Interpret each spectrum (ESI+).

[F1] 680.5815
680.582: 100 [precursor]
670.614: 4
663.453: 26
607.389: 9
603.531: 6 [C39H71O4+ loss of C2H7NO2]
575.500: 26 [C37H67O4+]
551.327: 7
547.473: 8 [C35H63O4+]
519.440: 5 [C33H59O4+]
495.263: 6
463.376: 5 [C29H51O4+]
435.345: 8 [C27H47O4+]
409.330: 4 [C25H45O4+]
407.315: 23 [C25H43O4+]
383.315: 32 [C23H43O4+]
381.299: 14 [C23H41O4+]
369.350: 4 [C27H45+]
59.062: 5
Assignment: Lipid: TG 38:2 (C41H74O6, [M+NH4]+). Only the total of carbons and double bonds is known. RT 8.5 min.

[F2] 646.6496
646.650: 100 [precursor]
628.639: 8 [C43H82NO+ loss of H2O]
616.639: 2 [C42H82NO+ loss of CH2O]
382.404: 1
370.356: 1
369.355: 1
368.389: 1
310.312: 1
296.295: 4 [C19H38NO+]
292.299: 4 [C20H38N+]
282.278: 3 [C18H36NO+]
278.284: 24 [C19H36N+]
266.283: 2 [C18H36N+]
264.268: 20 [C18H34N+]
252.268: 2 [C17H34N+]
Assignment: Composition C43H84NO2+; not identified further. Estimated probability 0.99. RT 9.1 min.

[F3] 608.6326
608.633: 100 [precursor]
591.610: 2 [C40H79O2+ loss of NH3]
591.359: 1
590.624: 38 [C40H80NO+ loss of H2O]
340.357: 11 [C22H46NO+]
286.310: 4 [C18H40NO+]
268.300: 33 [C18H38N+]
240.270: 1
Assignment: Ion C40H82NO2+, likely [M+H]+ of C40H81NO2; structure open. Estimated probability 1.00. RT 8.9 min.
Chance of each structure for C40H81NO2 [M+H]+: N-[(2S,3R)-3-hydroxyoctadecan-2-yl]docosanamide, CCCCCCCCCCCCCCCCCCCCCC(=O)NC(C)C(O)CCCCCCCCCCCCCCC (0.30) | CCCCCCCCCCCCCCCCCCCCCC(=O)NC(CO)CCCCCCCCCCCCCCCC (in silico) (0.05) | none of these (0.65)

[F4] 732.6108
732.609: 100 [precursor]
727.559: 8
715.588: 14 [C45H79O6+ loss of NH3]
697.575: 9 [C45H77O5+ loss of H2O + NH3]
648.562: 2
599.500: 11 [C39H67O4+]
573.485: 11 [C37H65O4+]
545.453: 2 [C35H61O4+]
461.366: 5 [C29H49O4+]
439.381: 2
437.361: 8 [C27H49O4+]
435.342: 8
433.334: 8
411.341: 6
361.248: 3
359.220: 7 [C22H31O4+]
257.203: 3
184.073: 13 [C9H12O4+•]
Assignment: The ion is best explained as C45H82NO6+. RT 8.7 min.

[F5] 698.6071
698.609: 32 [precursor]
681.566: 4
663.572: 8 [C45H75O3+ loss of H2O + NH3]
645.558: 3
634.652: 2
563.488: 6
371.359: 10
370.355: 15
369.352: 100 [C27H45+]
368.167: 2
367.341: 3
312.225: 3
295.227: 4
243.209: 3
203.180: 3
161.130: 3
147.116: 4
135.115: 3
Assignment: Ion C45H80NO4+, likely [M+NH4]+ of C45H76O4; structure open. Class: Steroids and steroid derivatives. Estimated probability 0.92. RT 8.8 min.

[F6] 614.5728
614.574: 20 [precursor]
597.545: 5 [C37H73O5+ loss of NH3]
579.535: 100 [C37H71O4+ loss of H2O + NH3]
341.305: 35 [C21H41O3+]
327.289: 6 [C20H39O3+]
313.274: 36 [C19H37O3+]
264.268: 14 [C18H34N+]
Assignment: DG 16:0_18:0, C37H72O5, [M+NH4]+; diacylglycerol by its class-specific fragments. Branching and the place of the chain on the backbone are not determined. RT 8.4 min.

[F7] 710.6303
710.628: 100 [precursor]
708.336: 1
693.600: 2 [C43H81O6+ loss of NH3]
577.518: 9 [C37H69O4+]
549.487: 22 [C35H65O4+]
523.471: 2 [C33H63O4+]
521.455: 28 [C33H61O4+]
495.441: 3 [C31H59O4+]
493.424: 32 [C31H57O4+]
467.408: 7 [C29H55O4+]
465.392: 22 [C29H53O4+]
439.377: 15 [C27H51O4+]
437.362: 27 [C27H49O4+]
411.345: 37 [C25H47O4+]
369.347: 1
265.253: 1
183.174: 1
155.143: 1
Assignment: Level 3: TG 40:1 | C43H80O6 | [M+NH4]+. RT 9.2 min.

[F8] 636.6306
636.627: 22 [precursor]
618.617: 100 [C41H80NO2+ loss of H2O]
600.609: 12 [C41H78NO+ loss of 2 H2O]
588.608: 4
282.279: 5 [C18H36NO+]
268.262: 3
264.268: 36 [C18H34N+]
252.268: 3
250.252: 22 [C17H32N+]
Assignment: ceramide; Cer 41:1;O2; C41H81NO3; [M+H]+. RT 8.7 min.

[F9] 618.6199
618.618: 100 [precursor]
600.608: 14 [C41H78NO+ loss of H2O]
588.607: 4 [C40H78NO+ loss of CH2O]
354.373: 2
282.279: 11 [C18H36NO+]
268.263: 3 [C17H34NO+]
264.269: 63 [C18H34N+]
252.268: 7 [C17H34N+]
250.253: 15 [C17H32N+]
238.252: 1
Assignment: Composition C41H80NO2+; not identified further. Class: Sphingolipids. Estimated probability 1.00. RT 8.7 min.

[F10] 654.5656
654.566: 100 [precursor]
636.629: 13
619.557: 9 [C39H73NO4+•]
618.616: 3
577.517: 9 [C37H69O4+ loss of C2H7NO2]
549.489: 22 [C35H65O4+]
521.454: 9 [C33H61O4+]
493.424: 3 [C31H57O4+]
467.415: 3
465.394: 5 [C29H53O4+]
437.362: 13 [C27H49O4+]
409.330: 13 [C25H45O4+]
383.317: 9 [C23H43O4+]
381.299: 41 [C23H41O4+]
355.285: 41 [C21H39O4+]
339.290: 3 [C21H39O3+]
265.250: 3
264.270: 7 [C18H34N+]
Assignment: Composition C39H76NO6+; not identified further. Estimated probability 0.99. RT 8.4 min.

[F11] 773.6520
773.651: 100 [precursor]
755.647: 6 [C44H88N2O5P+ loss of H2O]
731.636: 1
712.598: 2 [C42H83NO5P+ loss of C2H7NO]
632.633: 38 [C42H82NO2+]
614.624: 12 [C42H80NO+]
517.380: 1
392.389: 1
264.267: 3 [C18H34N+]
185.077: 1
184.073: 21 [C5H15NO4P+]
Assignment: Composition C44H90N2O6P+; not identified further. Estimated probability 1.00. RT 8.4 min.

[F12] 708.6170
708.612: 100 [precursor]
691.590: 1
603.531: 5 [C39H71O4+]
575.499: 16 [C37H67O4+]
547.470: 12 [C35H63O4+]
521.457: 4 [C33H61O4+]
519.439: 12 [C33H59O4+]
493.423: 1
491.408: 17 [C31H55O4+]
465.396: 4 [C29H53O4+]
463.378: 13 [C29H51O4+]
439.377: 1 [C27H51O4+]
437.362: 6 [C27H49O4+]
435.345: 13 [C27H47O4+]
411.347: 33 [C25H47O4+]
409.330: 12 [C25H45O4+]
263.236: 2 [C18H31O+]
59.062: 4
Assignment: [M+NH4]+ of TG 40:2, C43H78O6 (rule-based lipid annotation). Only the total of carbons and double bonds is known. RT 8.9 min.

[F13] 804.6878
804.685: 100 [precursor]
787.641: 1
786.669: 1
762.644: 1
745.478: 7
744.460: 2
621.488: 6 [C34H70O7P+]
601.528: 1
599.505: 1
575.504: 3
573.483: 1
493.422: 1
489.235: 1
414.270: 2
413.269: 1
184.073: 21 [C5H15NO4P+]
125.003: 1
86.096: 1
Assignment: Level 3: PC O-38:0 | C46H94NO7P | [M+H]+. Sum composition; the individual chains are not resolved. RT 9.0 min.

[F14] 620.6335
620.632: 100 [precursor]
602.619: 24 [C41H80NO+ loss of H2O]
526.903: 1
525.891: 2
525.208: 1
509.185: 1
354.374: 8 [C23H48NO+]
284.292: 4
266.282: 17 [C18H36N+]
264.264: 1
137.127: 1
Assignment: Composition C41H82NO2+; not identified further. Estimated probability 1.00. RT 8.9 min.
Chance of each structure for C41H81NO2 [M+H]+: CCCCCCCCCCCCCC=CC(O)C(C)NC(=O)CCCCCCCCCCCCCCCCCCCCCC (in silico) (0.21) | none of these (0.79)

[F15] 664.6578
664.660: 25 [precursor]
646.649: 100 [C43H84NO2+ loss of H2O]
628.638: 9 [C43H82NO+ loss of 2 H2O]
616.639: 2
608.392: 3
496.270: 2
292.299: 3
282.278: 4
278.284: 19 [C19H36N+]
264.268: 22 [C18H34N+]
Assignment: Ion C43H86NO3+, likely [M+H]+ of C43H85NO3; structure open. Estimated probability 0.99. RT 9.1 min.

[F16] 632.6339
632.634: 100 [precursor]
614.624: 14 [C42H80NO+ loss of H2O]
602.625: 3 [C41H80NO+ loss of CH2O]
368.389: 2
282.279: 12 [C18H36NO+]
264.269: 66 [C18H34N+]
252.268: 7 [C17H34N+]
Assignment: Composition C42H82NO2+; not identified further. Estimated probability 1.00. RT 9.0 min.

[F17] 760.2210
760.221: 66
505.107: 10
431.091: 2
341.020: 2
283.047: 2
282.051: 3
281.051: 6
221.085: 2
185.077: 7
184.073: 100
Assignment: Unknown. RT 8.6 min.

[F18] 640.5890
640.585: 32 [precursor]
623.559: 5 [C39H75O5+ loss of NH3]
605.548: 100 [C39H73O4+ loss of H2O + NH3]
367.318: 2
341.304: 53 [C21H41O3+]
339.288: 43 [C21H39O3+]
Assignment: DG 18:0_18:1, C39H74O5, [M+NH4]+; diacylglycerol by its class-specific fragments. Double-bond positions are not determined. RT 8.4 min.

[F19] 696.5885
679.646: 5
679.571: 12 [C45H75O4+ loss of NH3]
679.497: 6
678.669: 5
633.643: 12
581.541: 39
577.513: 6
383.315: 4
369.353: 100 [C27H45+]
313.287: 3
311.294: 12 [C20H39O2+]
311.219: 3
293.229: 5
293.210: 15 [C18H29O3+]
165.090: 4
161.133: 9 [C12H17+]
135.120: 5
125.131: 3
Assignment: Composition C45H78NO4+; not identified further. Estimated probability 0.97. RT 8.8 min.

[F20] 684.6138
684.615: 77 [precursor]
523.472: 2
495.441: 18 [C31H59O4+]
467.410: 100 [C29H55O4+]
439.378: 60 [C27H51O4+]
411.347: 16 [C25H47O4+]
183.174: 3
Assignment: Lipid: TG 38:0 (C41H78O6, [M+NH4]+). Sum composition; the individual chains are not resolved. RT 9.1 min.

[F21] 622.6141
622.613: 17 [precursor]
604.602: 100 [C40H78NO2+ loss of H2O]
586.591: 12 [C40H76NO+ loss of 2 H2O]
574.592: 3
282.279: 7 [C18H36NO+]
264.268: 49 [C18H34N+]
252.268: 4 [C17H34N+]
250.252: 3
236.236: 6 [C16H30N+]
Assignment: Head-group and chain ions give ceramide: Cer 18:1;O2/22:0, C40H79NO3, [M+H]+. RT 8.5 min.

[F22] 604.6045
604.603: 100 [precursor]
586.591: 10 [C40H76NO+ loss of H2O]
574.591: 3 [C39H76NO+ loss of CH2O]
340.358: 2
282.279: 11 [C18H36NO+]
264.269: 71 [C18H34N+]
252.269: 7 [C17H34N+]
Assignment: Composition C40H78NO2+; not identified further. Class: Sphingolipids. Estimated probability 1.00. RT 8.4 min.

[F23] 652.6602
652.660: 100 [precursor]
634.649: 94 [C42H84NO2+ loss of H2O]
616.638: 5 [C42H82NO+ loss of 2 H2O]
368.389: 9 [C24H50NO+]
302.305: 3 [C18H40NO2+]
284.294: 12 [C18H38NO+]
266.283: 5 [C18H36N+]
Assignment: Lipid Cer 42:0;O2 (C42H85NO3, [M+H]+), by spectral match. Only the total of carbons and double bonds is known. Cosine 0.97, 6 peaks. RT 9.0 min.

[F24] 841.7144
841.714: 100 [precursor]
837.678: 7
823.701: 1 [C49H96N2O5P+ loss of H2O]
782.621: 4
781.612: 1
778.603: 14
658.637: 1
654.610: 15
632.639: 1
614.625: 1
184.073: 23 [C5H15NO4P+]
Assignment: [M+H]+ of SM 44:2;O2, C49H97N2O6P (rule-based lipid annotation). RT 8.4 min.

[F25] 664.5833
647.551: 19
646.611: 16
629.550: 100 [C41H73O4+ loss of H2O + NH3]
628.604: 4
608.394: 11
552.335: 8
551.327: 2
496.271: 9
495.269: 3
367.323: 11 [C23H43O3+]
365.306: 11 [C23H41O3+]
341.303: 4
339.289: 13 [C21H39O3+]
337.274: 7 [C21H37O3+]
264.268: 6 [C18H34N+]
Assignment: Tentative composition C41H78NO5+. RT 8.2 min.

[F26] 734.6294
734.630: 100 [precursor]
717.597: 6 [C45H81O6+ loss of NH3]
699.601: 3
686.644: 7
601.517: 5 [C39H69O4+]
575.504: 24 [C37H67O4+]
573.485: 6 [C37H65O4+]
547.473: 5 [C35H63O4+]
545.452: 3 [C35H61O4+]
517.425: 3 [C33H57O4+]
489.391: 3 [C31H53O4+]
463.377: 5 [C29H51O4+]
461.362: 14 [C29H49O4+]
439.379: 11 [C27H51O4+]
437.364: 17 [C27H49O4+]
435.346: 11 [C27H47O4+]
261.221: 2 [C18H29O+]
184.074: 7 [C9H12O4+•]
Assignment: Composition C45H84NO6+; not identified further. Estimated probability 0.98. RT 9.0 min.

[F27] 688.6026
688.600: 100 [precursor]
686.377: 1
670.645: 1
503.307: 1
264.269: 4 [C18H34N+]
Assignment: [M+K]+ of Cer 42:1;O2, C42H83NO3. This ion alone may not settle the call. Estimated probability 0.91. RT 9.0 min.

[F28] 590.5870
590.586: 100 [precursor]
573.395: 4
572.575: 16 [C39H74NO+ loss of H2O]
354.373: 2 [C23H48NO+]
254.248: 8 [C16H32NO+]
250.253: 4 [C17H32N+]
236.236: 39 [C16H30N+]
224.236: 6 [C15H30N+]
82.067: 1
Assignment: Composition C39H76NO2+; not identified further. Estimated probability 0.99. RT 8.3 min.

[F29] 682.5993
682.597: 100 [precursor]
672.628: 5
665.573: 2 [C41H77O6+ loss of NH3]
664.658: 5
605.543: 2
577.518: 39 [C37H69O4+]
549.487: 13 [C35H65O4+]
521.455: 4 [C33H61O4+]
495.440: 3 [C31H59O4+]
493.424: 2 [C31H57O4+]
465.395: 8 [C29H53O4+]
439.376: 2
437.361: 13 [C27H49O4+]
411.345: 7 [C25H47O4+]
409.331: 47 [C25H45O4+]
383.315: 45 [C23H43O4+]
381.301: 4 [C23H41O4+]
265.253: 2 [C18H33O+]
Assignment: [M+NH4]+ of TG 38:1, C41H76O6 (rule-based lipid annotation). Sum composition; the individual chains are not resolved. RT 8.8 min.

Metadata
Preparation in this study: Serum lipid extraction.
Study design: Serum lipidomics of patients with secondary progressive multiple sclerosis (SPMS) compared with benign multiple sclerosis (BMS). The aim is to find lipid biomarkers that distinguish SPMS from BMS. Pooled plasma, lipid standards and experiment pool runs serve as controls.
Run type: pooled QC
Method: LC-QTOF positive mode
Study: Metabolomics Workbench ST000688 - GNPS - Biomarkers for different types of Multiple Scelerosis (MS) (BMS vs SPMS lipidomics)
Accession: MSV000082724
